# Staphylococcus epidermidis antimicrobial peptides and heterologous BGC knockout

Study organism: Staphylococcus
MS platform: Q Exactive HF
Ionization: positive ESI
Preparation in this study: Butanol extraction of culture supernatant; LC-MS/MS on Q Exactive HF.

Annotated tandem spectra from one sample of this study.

{"id": 1, "precursor_mz": 417.1178, "precursor_charge": "1+", "rt_s": 66, "mz": [130.9116,218.1846,218.2158,255.0649,275.6936,303.3299], "intensity": [6,12,6,100,6,11], "assignment": ["","","","C15H11O4+ (loss of C6H10O5)","",""]}
Interpretation: Ion formula C21H21O9+; adduct and structure open.
Ranked candidates for C21H20O9 [M+H]+: Daidzin, O=c1c(-c2ccc(O)cc2)coc2cc(OC3OC(CO)C(O)C(O)C3O)ccc12: 13% | something else: 87%

{"id": 2, "precursor_mz": 595.2234, "precursor_charge": "1+", "rt_s": 88, "mz": [199.1254,204.9974,272.0040,303.3253,309.0943,337.0867,341.0810,351.0661,357.0918,375.1030,385.0858,531.9327,549.2189,567.2297], "intensity": [4,9,10,7,5,11,15,4,19,100,5,4,13,35], "assignment": ["","","","","C19H17O2S+","","","","C21H16F3S+","","C25H15F2S+","","C32H32F3N2OS+ (loss of CH2O2)","C32H34F3N2O2S+ (loss of CO)"]}
Interpretation: C33H34F3N2O3S+ fits the precursor and fragments; [M+H]+ of C33H33F3N2O3S. Structure not assigned.

{"id": 3, "precursor_mz": 316.1653, "precursor_charge": "1+", "rt_s": 109, "mz": [86.0969,124.1123,130.0653,146.0600,155.1179,157.0759,158.0601,171.1129,175.0867,183.1124,243.1487,270.1603,298.1548,316.1655], "intensity": [30,18,25,25,28,43,25,47,76,24,34,39,100,55], "assignment": ["C5H12N+","","C9H8N+ (loss of C8H14N2O3)","C9H8NO+ (loss of C8H14N2O2)","C8H15N2O+ (loss of C9H7NO2)","C10H9N2+ (loss of C7H13NO3)","C10H8NO+ (loss of C7H14N2O2)","C8H15N2O2+ (loss of C9H7NO)","C10H11N2O+ (loss of C7H11NO2)","C9H15N2O2+ (loss of C8H7NO)","","C16H20N3O+ (loss of CH2O2)","C17H20N3O2+ (loss of H2O)","precursor"]}
Interpretation: C17H21N3O3, [M+H]+, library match (level 2). SMILES CC(C)CC1NC(=O)C2CC3(O)c4ccccc4NC3N2C1=O No standard was run, so an isomer is possible. Class: Organoheterocyclic compounds / Indoles and derivatives.

{"id": 4, "precursor_mz": 316.1653, "precursor_charge": "1+", "rt_s": 116, "mz": [86.0969,130.0652,146.0598,155.1179,157.0762,158.0601,171.1128,175.0866,183.1130,243.1490,270.1601,288.1694,298.1548,316.1648], "intensity": [27,29,22,28,34,33,47,62,26,31,33,10,100,54], "assignment": ["C5H12N+","C9H8N+ (loss of C8H14N2O3)","C9H8NO+ (loss of C8H14N2O2)","C8H15N2O+ (loss of C9H7NO2)","C10H9N2+ (loss of C7H13NO3)","C10H8NO+ (loss of C7H14N2O2)","C8H15N2O2+ (loss of C9H7NO)","C10H11N2O+ (loss of C7H11NO2)","C9H15N2O2+ (loss of C8H7NO)","C15H19N2O+ (loss of C2H3NO2)","C16H20N3O+ (loss of CH2O2)","","","precursor"]}
Interpretation: C17H21N3O3, [M+H]+, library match (level 2). SMILES CC(C)CC1NC(=O)C2CC3(O)c4ccccc4NC3N2C1=O No standard was run, so an isomer is possible.

{"id": 5, "precursor_mz": 312.1591, "precursor_charge": "1+", "rt_s": 124, "mz": [91.0547,103.0545,119.0733,120.0809,129.0699,130.0653,131.0494,146.0965,147.0803,163.0991,217.0829,238.1585,266.1537,312.1615], "intensity": [17,9,23,16,26,11,7,13,32,12,8,7,100,17], "assignment": ["C7H7+","C8H7+","C8H9N+•","C8H10N+ (loss of C11H12O3)","C10H9+ (loss of C9H13NO3)","C9H8N+ (loss of C10H14O3)","C9H7O+ (loss of C10H15NO2)","C10H12N+ (loss of C9H10O3)","C10H11O+ (loss of C9H11NO2)","C10H13NO+•","","","C18H20NO+ (loss of CH2O2)","precursor"]}
Interpretation: Likely formula C19H21NO3 ([M+H]+, ion C19H22NO3+).

{"id": 6, "precursor_mz": 316.1656, "precursor_charge": "1+", "rt_s": 128, "mz": [86.0970,130.0652,134.0597,146.0602,155.1180,157.0760,158.0602,171.1129,175.0866,183.1131,243.1494,270.1603,298.1546,316.1641], "intensity": [28,21,14,31,25,36,28,51,59,22,22,38,100,46], "assignment": ["C5H12N+","C9H8N+ (loss of C8H14N2O3)","C8H8NO+ (loss of C9H14N2O2)","C9H8NO+ (loss of C8H14N2O2)","C8H15N2O+ (loss of C9H7NO2)","C10H9N2+ (loss of C7H13NO3)","C10H8NO+ (loss of C7H14N2O2)","C8H15N2O2+ (loss of C9H7NO)","C10H11N2O+ (loss of C7H11NO2)","C9H15N2O2+ (loss of C8H7NO)","C15H19N2O+ (loss of C2H3NO2)","C16H20N3O+ (loss of CH2O2)","","precursor"]}
Interpretation: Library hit: CC(C)CC1NC(=O)C2CC3(O)c4ccccc4NC3N2C1=O; C17H21N3O3; [M+H]+. No standard was run, so an isomer is possible. Compound class: Organoheterocyclic compounds > Indoles and derivatives.

{"id": 7, "precursor_mz": 312.1593, "precursor_charge": "1+", "rt_s": 129, "mz": [91.0547,103.0545,119.0732,120.0810,129.0700,130.0654,131.0492,146.0965,147.0805,163.0991,238.1585,248.1432,266.1537,312.1601], "intensity": [15,8,23,11,22,10,7,15,34,13,7,6,100,18], "assignment": ["C7H7+","C8H7+","C8H9N+•","C8H10N+ (loss of C11H12O3)","C10H9+ (loss of C9H13NO3)","C9H8N+ (loss of C10H14O3)","C9H7O+ (loss of C10H15NO2)","C10H12N+ (loss of C9H10O3)","C10H11O+ (loss of C9H11NO2)","C10H13NO+•","","C18H18N+ (loss of CH2O2 + H2O)","C18H20NO+ (loss of CH2O2)","precursor"]}
Interpretation: Likely formula C19H21NO3 ([M+H]+, ion C19H22NO3+).

{"id": 8, "precursor_mz": 316.1655, "precursor_charge": "1+", "rt_s": 133, "mz": [86.0969,130.0652,134.0599,146.0600,155.1178,157.0761,158.0599,171.1128,175.0867,183.1128,243.1492,270.1601,298.1548,316.1655], "intensity": [25,26,12,25,31,42,28,50,62,23,25,39,100,46], "assignment": ["C5H12N+","C9H8N+ (loss of C8H14N2O3)","C8H8NO+ (loss of C9H14N2O2)","C9H8NO+ (loss of C8H14N2O2)","C8H15N2O+ (loss of C9H7NO2)","C10H9N2+ (loss of C7H13NO3)","C10H8NO+ (loss of C7H14N2O2)","C8H15N2O2+ (loss of C9H7NO)","C10H11N2O+ (loss of C7H11NO2)","C9H15N2O2+ (loss of C8H7NO)","C15H19N2O+ (loss of C2H3NO2)","C16H20N3O+ (loss of CH2O2)","C17H20N3O2+ (loss of H2O)","precursor"]}
Interpretation: C17H21N3O3, [M+H]+, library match (level 2). SMILES CC(C)CC1NC(=O)C2CC3(O)c4ccccc4NC3N2C1=O Stereochemistry is not determined. Compound class: Indoles and derivatives.

{"id": 9, "precursor_mz": 312.1593, "precursor_charge": "1+", "rt_s": 134, "mz": [91.0547,103.0547,105.0704,119.0732,120.0811,129.0700,130.0653,131.0494,146.0965,147.0804,163.0990,248.1434,266.1538,312.1602], "intensity": [14,7,6,24,11,24,9,7,15,31,13,7,100,16], "assignment": ["C7H7+","C8H7+","C8H9+","C8H9N+•","C8H10N+ (loss of C11H12O3)","C10H9+ (loss of C9H13NO3)","C9H8N+ (loss of C10H14O3)","C9H7O+ (loss of C10H15NO2)","C10H12N+ (loss of C9H10O3)","C10H11O+ (loss of C9H11NO2)","C10H13NO+•","C18H18N+ (loss of CH2O2 + H2O)","C18H20NO+ (loss of CH2O2)","precursor"]}
Interpretation: Likely formula C19H21NO3 ([M+H]+, ion C19H22NO3+).

{"id": 10, "precursor_mz": 312.1593, "precursor_charge": "1+", "rt_s": 140, "mz": [91.0547,103.0546,119.0732,120.0811,129.0700,130.0652,131.0493,144.0809,146.0965,147.0805,163.0992,248.1434,266.1538,312.1598], "intensity": [17,8,26,12,24,9,7,7,15,34,14,6,100,18], "assignment": ["C7H7+","C8H7+","C8H9N+•","C8H10N+ (loss of C11H12O3)","C10H9+ (loss of C9H13NO3)","C9H8N+ (loss of C10H14O3)","C9H7O+ (loss of C10H15NO2)","C10H10N+ (loss of C9H12O3)","C10H12N+ (loss of C9H10O3)","C10H11O+ (loss of C9H11NO2)","C10H13NO+•","C18H18N+ (loss of CH2O2 + H2O)","C18H20NO+ (loss of CH2O2)","precursor"]}
Interpretation: Likely formula C19H21NO3 ([M+H]+, ion C19H22NO3+).

{"id": 11, "precursor_mz": 342.2061, "precursor_charge": "1+", "rt_s": 140, "mz": [119.0495,123.0442,136.0616,147.0439,165.0548,178.1590,219.1183,342.2074], "intensity": [10,24,14,12,8,100,5,94], "assignment": ["C8H7O+","C7H7O2+","","C9H7O2+ (loss of C12H21NO)","C9H9O3+ (loss of C12H19N)","C12H20N+ (loss of C9H8O3)","","precursor"]}
Interpretation: Ion formula C21H28NO3+; adduct and structure open. Likely class: Phenylpropanoic acids.

{"id": 12, "precursor_mz": 316.1655, "precursor_charge": "1+", "rt_s": 144, "mz": [86.0970,130.0653,146.0600,155.1178,157.0760,158.0600,171.1127,175.0866,183.1127,243.1491,270.1599,288.1710,298.1549,316.1655], "intensity": [32,26,28,28,42,37,56,81,24,35,39,16,100,46], "assignment": ["C5H12N+","C9H8N+ (loss of C8H14N2O3)","C9H8NO+ (loss of C8H14N2O2)","C8H15N2O+ (loss of C9H7NO2)","C10H9N2+ (loss of C7H13NO3)","C10H8NO+ (loss of C7H14N2O2)","C8H15N2O2+ (loss of C9H7NO)","C10H11N2O+ (loss of C7H11NO2)","C9H15N2O2+ (loss of C8H7NO)","C15H19N2O+ (loss of C2H3NO2)","C16H20N3O+ (loss of CH2O2)","C16H22N3O2+ (loss of CO)","C17H20N3O2+ (loss of H2O)","precursor"]}
Interpretation: Level 2: C17H21N3O3 | [M+H]+ | CC(C)CC1NC(=O)C2CC3(O)c4ccccc4NC3N2C1=O Regioisomers cannot be ruled out by MS2. Class: Organoheterocyclic compounds / Indoles and derivatives.

{"id": 13, "precursor_mz": 623.1503, "precursor_charge": "1+", "rt_s": 149, "mz": [92.9501,103.0416,244.0269,303.3277,307.0077,335.0039,337.0192,353.0135,359.1085,362.9981,381.0086,595.1538], "intensity": [4,5,4,6,24,7,21,100,49,45,44,24], "assignment": ["","","C10H11FNOS2+","","","","","","","C8H12FN2O9S2+","","C22H32FN4O10S2+ (loss of CO)"]}
Interpretation: Ion C23H32FN4O11S2+; neutral C23H31FN4O11S2, RDBE 10; structure open.

{"id": 14, "precursor_mz": 342.2061, "precursor_charge": "1+", "rt_s": 149, "mz": [119.0492,123.0442,136.0618,147.0441,165.0547,178.1590,342.2071], "intensity": [9,20,18,12,8,100,94], "assignment": ["C8H7O+","C7H7O2+","","C9H7O2+ (loss of C12H21NO)","C9H9O3+ (loss of C12H19N)","C12H20N+ (loss of C9H8O3)","precursor"]}
Interpretation: Ion formula C21H28NO3+; adduct and structure open. Likely class: Phenylpropanoic acids.

{"id": 15, "precursor_mz": 312.1592, "precursor_charge": "1+", "rt_s": 151, "mz": [91.0547,103.0546,119.0732,120.0809,129.0700,130.0653,131.0492,146.0964,147.0804,163.0991,238.1590,248.1432,266.1537,312.1592], "intensity": [16,9,25,11,24,10,7,16,34,14,6,7,100,18], "assignment": ["C7H7+","C8H7+","C8H9N+•","C8H10N+ (loss of C11H12O3)","C10H9+ (loss of C9H13NO3)","C9H8N+ (loss of C10H14O3)","C9H7O+ (loss of C10H15NO2)","C10H12N+ (loss of C9H10O3)","C10H11O+ (loss of C9H11NO2)","C10H13NO+•","C17H20N+ (loss of C2H2O3)","C18H18N+ (loss of CH2O2 + H2O)","C18H20NO+ (loss of CH2O2)","precursor"]}
Interpretation: Likely formula C19H21NO3 ([M+H]+, ion C19H22NO3+).

{"id": 16, "precursor_mz": 351.1697, "precursor_charge": "1+", "rt_s": 155, "mz": [91.0546,118.0652,130.0650,132.0808,144.0804,146.0600,158.0828,164.1067,188.0706,220.0974,303.3507,333.0896,333.1347,333.2039], "intensity": [15,11,17,48,15,84,14,10,100,8,9,45,7,8], "assignment": ["C7H7+","C8H8N+","C9H8N+","C9H10N+","C10H10N+","C9H8NO+","","C10H14NO+ (loss of C11H9NO2)","C11H10NO2+ (loss of C10H13NO)","C12H14NO3+ (loss of C9H9N)","","","",""]}
Interpretation: Likely formula C21H22N2O3 ([M+H]+, ion C21H23N2O3+).

{"id": 17, "precursor_mz": 312.1593, "precursor_charge": "1+", "rt_s": 156, "mz": [91.0547,103.0546,119.0731,120.0808,129.0699,130.0655,131.0496,146.0966,147.0804,163.0988,217.8723,266.1537,280.2098,312.1637], "intensity": [16,11,28,11,23,12,9,15,34,13,8,100,23,14], "assignment": ["C7H7+","C8H7+","C8H9N+•","C8H10N+ (loss of C11H12O3)","C10H9+ (loss of C9H13NO3)","C9H8N+ (loss of C10H14O3)","C9H7O+ (loss of C10H15NO2)","C10H12N+ (loss of C9H10O3)","C10H11O+ (loss of C9H11NO2)","C10H13NO+•","","C18H20NO+ (loss of CH2O2)","","precursor"]}
Interpretation: Likely formula C19H21NO3 ([M+H]+, ion C19H22NO3+).

{"id": 18, "precursor_mz": 328.2480, "precursor_charge": "1+", "rt_s": 157, "mz": [70.0657,80.0501,81.0705,100.1124,126.1278,138.1278,154.1225,219.1075,264.2314,282.2428,292.2274,310.2379,313.9824,328.2478], "intensity": [7,8,9,72,15,9,9,13,28,71,47,37,9,100], "assignment": ["C4H8N+","C5H6N+","C6H9+","C6H14N+","C8H16N+","C9H16N+ (loss of C9H18O4)","C9H16NO+ (loss of C9H18O3)","","","C17H32NO2+ (loss of CH2O2)","C18H30NO2+ (loss of 2 H2O)","C18H32NO3+ (loss of H2O)","","precursor"]}
Interpretation: Likely formula C18H33NO4 ([M+H]+, ion C18H34NO4+).

{"id": 19, "precursor_mz": 618.2925, "precursor_charge": "1+", "rt_s": 166, "mz": [70.0658,116.0709,120.0807,217.1335,219.1864,231.1132,245.1292,356.1588], "intensity": [100,15,8,30,5,5,10,9], "assignment": ["C4H8N+","C5H10NO2+","C8H10N+","C13H17N2O+","C14H23N2+","C13H15N2O2+","C14H17N2O2+",""]}
Interpretation: Likely formula C33H39N5O7 ([M+H]+, ion C33H40N5O7+).
Ranked candidates for C33H39N5O7 [M+H]+: O=C1CCC(C(=O)NC(Cc2ccccc2)C(=O)N2CCCC2C(=O)NC(Cc2ccccc2)C(=O)N2CCCC2C(=O)O)N1 (in silico): 12% | CC(O)C(=O)NC(Cc1c[nH]c2ccccc12)C(=O)N1CCCC1C(=O)NC(Cc1ccccc1)C(=O)N1CCCC1C(=O)O (in silico): 8% | something else: 80%

{"id": 20, "precursor_mz": 618.2924, "precursor_charge": "1+", "rt_s": 171, "mz": [70.0658,116.0708,120.0807,217.1335,231.1122,245.1286,356.1601], "intensity": [100,15,6,27,5,8,7], "assignment": ["C4H8N+","C5H10NO2+","C8H10N+","C13H17N2O+","","C14H17N2O2+",""]}
Interpretation: Likely formula C33H39N5O7 ([M+H]+, ion C33H40N5O7+).
Ranked candidates for C33H39N5O7 [M+H]+: O=C1CCC(C(=O)NC(Cc2ccccc2)C(=O)N2CCCC2C(=O)NC(Cc2ccccc2)C(=O)N2CCCC2C(=O)O)N1 (in silico): 12% | CC(O)C(=O)NC(Cc1c[nH]c2ccccc12)C(=O)N1CCCC1C(=O)NC(Cc1ccccc1)C(=O)N1CCCC1C(=O)O (in silico): 8% | something else: 80%

{"id": 21, "precursor_mz": 326.2113, "precursor_charge": "1+", "rt_s": 172, "mz": [79.0545,103.0546,107.0495,131.0493,178.1590,326.2112], "intensity": [3,19,17,18,43,100], "assignment": ["C6H7+","C8H7+","C7H7O+","C9H7O+ (loss of C12H21NO)","C12H20N+ (loss of C9H8O2)","precursor"]}
Interpretation: Ion formula C21H28NO2+; adduct and structure open.

{"id": 22, "precursor_mz": 326.2112, "precursor_charge": "1+", "rt_s": 177, "mz": [79.0547,103.0546,105.0701,107.0495,131.0492,178.1590,326.2111], "intensity": [3,11,1,11,10,31,100], "assignment": ["C6H7+","C8H7+","C8H9+","C7H7O+","C9H7O+ (loss of C12H21NO)","C12H20N+ (loss of C9H8O2)","precursor"]}
Interpretation: Ion formula C21H28NO2+; adduct and structure open. Likely class: Phenylpropanoic acids.

{"id": 23, "precursor_mz": 470.3687, "precursor_charge": "1+", "rt_s": 181, "mz": [57.0342,59.0498,117.0910,175.1331,303.3388,346.1711,371.1576], "intensity": [8,100,35,9,17,6,7], "assignment": ["C3H5O+","C3H7O+","C6H13O2+","C9H19O3+","","",""]}
Interpretation: Likely formula C23H48O8 ([M+NH4]+, ion C23H52NO8+). Likely class: Organooxygen compounds.
Ranked candidates for C23H48O8 [M+NH4]+: CCOCC(C)OCC(C)OCC(C)OCC(C)OCC(C)OCC(C)OCC(C)O: 19% | CCOC(C)COC(C)COC(C)COC(C)COC(C)COC(C)COC(C)CO: 18% | something else: 63%

{"id": 24, "precursor_mz": 618.2921, "precursor_charge": "1+", "rt_s": 182, "mz": [70.0658,116.0709,120.0811,217.1335,231.1135,245.1278,356.1597], "intensity": [100,16,7,30,5,9,8], "assignment": ["C4H8N+","C5H10NO2+","C8H10N+","C13H17N2O+","C13H15N2O2+","",""]}
Interpretation: Likely formula C33H39N5O7 ([M+H]+, ion C33H40N5O7+).
Ranked candidates for C33H39N5O7 [M+H]+: O=C1CCC(C(=O)NC(Cc2ccccc2)C(=O)N2CCCC2C(=O)NC(Cc2ccccc2)C(=O)N2CCCC2C(=O)O)N1 (in silico): 12% | CC(O)C(=O)NC(Cc1c[nH]c2ccccc12)C(=O)N1CCCC1C(=O)NC(Cc1ccccc1)C(=O)N1CCCC1C(=O)O (in silico): 8% | something else: 80%

{"id": 25, "precursor_mz": 326.2112, "precursor_charge": "1+", "rt_s": 183, "mz": [79.0548,103.0546,107.0494,131.0492,178.1590,326.2111], "intensity": [3,13,11,11,33,100], "assignment": ["C6H7+","C8H7+","C7H7O+","C9H7O+ (loss of C12H21NO)","C12H20N+ (loss of C9H8O2)","precursor"]}
Interpretation: Ion formula C21H28NO2+; adduct and structure open. Likely class: Phenylpropanoic acids.

{"id": 26, "precursor_mz": 600.3392, "precursor_charge": "1+", "rt_s": 188, "mz": [70.0657,86.0969,120.0805,183.1493,211.1435,322.1740], "intensity": [100,14,5,46,11,7], "assignment": ["C4H8N+","C5H12N+","C8H10N+","C10H19N2O+","C9H17N5O+•",""]}
Interpretation: Likely formula C31H45N5O7 ([M+H]+, ion C31H46N5O7+).

{"id": 27, "precursor_mz": 433.0386, "precursor_charge": "1+", "rt_s": 198, "mz": [162.0374,178.0321,186.0374,202.0560,203.0637,204.0476,213.0483,216.9723,234.0142,277.0203,300.9963,312.9961,373.0172,433.0383], "intensity": [54,100,47,17,30,26,27,34,28,21,34,95,21,57], "assignment": ["C9H8NS+","C9H8NOS+","C11H8NS+","C11H10N2S+•","","C11H10NOS+","C12H9N2S+","C8H6ClO3S+","C12H9ClNS+ (loss of C5H10ClNO5)","C13H10ClN2OS+ (loss of C4H9ClO4)","C12H11Cl2N2OS+ (loss of C5H8O4)","C16H8ClNO2S+•","","precursor"]}
Interpretation: Likely formula C17H18Cl2N2O5S ([M+H]+, ion C17H19Cl2N2O5S+).
Ranked candidates for C17H18Cl2N2O5S [M+H]+: CC(=O)OCC(NC(=O)C(Cl)Cl)C(OC(C)=O)c1ccc2nc(C)sc2c1 (in silico): 16% | something else: 84%

{"id": 28, "precursor_mz": 433.0384, "precursor_charge": "1+", "rt_s": 204, "mz": [162.0372,178.0320,186.0373,202.0558,203.0635,204.0476,213.0482,234.0139,277.0196,300.9956,312.9963,331.0068,373.0168,433.0390], "intensity": [47,86,45,12,24,23,22,29,14,31,100,12,18,66], "assignment": ["C9H8NS+","C9H8NOS+","C11H8NS+","","","C11H10NOS+","C12H9N2S+","C12H9ClNS+ (loss of C5H10ClNO5)","","","C13H11Cl2N2OS+ (loss of C4H8O4)","C16H10ClNO3S+•","","precursor"]}
Interpretation: Likely formula C17H18Cl2N2O5S ([M+H]+, ion C17H19Cl2N2O5S+).
Ranked candidates for C17H18Cl2N2O5S [M+H]+: CC(=O)OCC(NC(=O)C(Cl)Cl)C(OC(C)=O)c1ccc2nc(C)sc2c1 (in silico): 16% | something else: 84%

{"id": 29, "precursor_mz": 646.4739, "precursor_charge": "1+", "rt_s": 227, "mz": [59.0498,89.0602,117.0908,147.1016,191.1451,202.7626,265.9964,303.3463], "intensity": [78,100,18,16,4,5,4,8], "assignment": ["C3H7O+","C4H9O2+","C6H13O2+","C7H15O3+","","","",""]}
Interpretation: Likely formula C31H64O12 ([M+NH4]+, ion C31H68NO12+).

{"id": 30, "precursor_mz": 556.4055, "precursor_charge": "1+", "rt_s": 234, "mz": [57.0341,59.0498,115.0755,117.0912,217.1713], "intensity": [7,100,11,24,7], "assignment": ["C3H5O+","C3H7O+","C6H11O2+","C6H13O2+",""]}
Interpretation: Likely formula C27H54O10 ([M+NH4]+, ion C27H58NO10+). Likely class: Organooxygen compounds.
Ranked candidates for C27H54O10 [M+NH4]+: CC(O)COC(C)COC(C)COC(C)COC(C)COC(C)COC(C)COC(C)COCC1CO1 (in silico): 11% | CC(CO)OCC(C)OCC(C)OCC(C)OCC(C)OCC(C)OCC(C)OCC(C)OCC1CO1 (in silico): 3% | something else: 86%
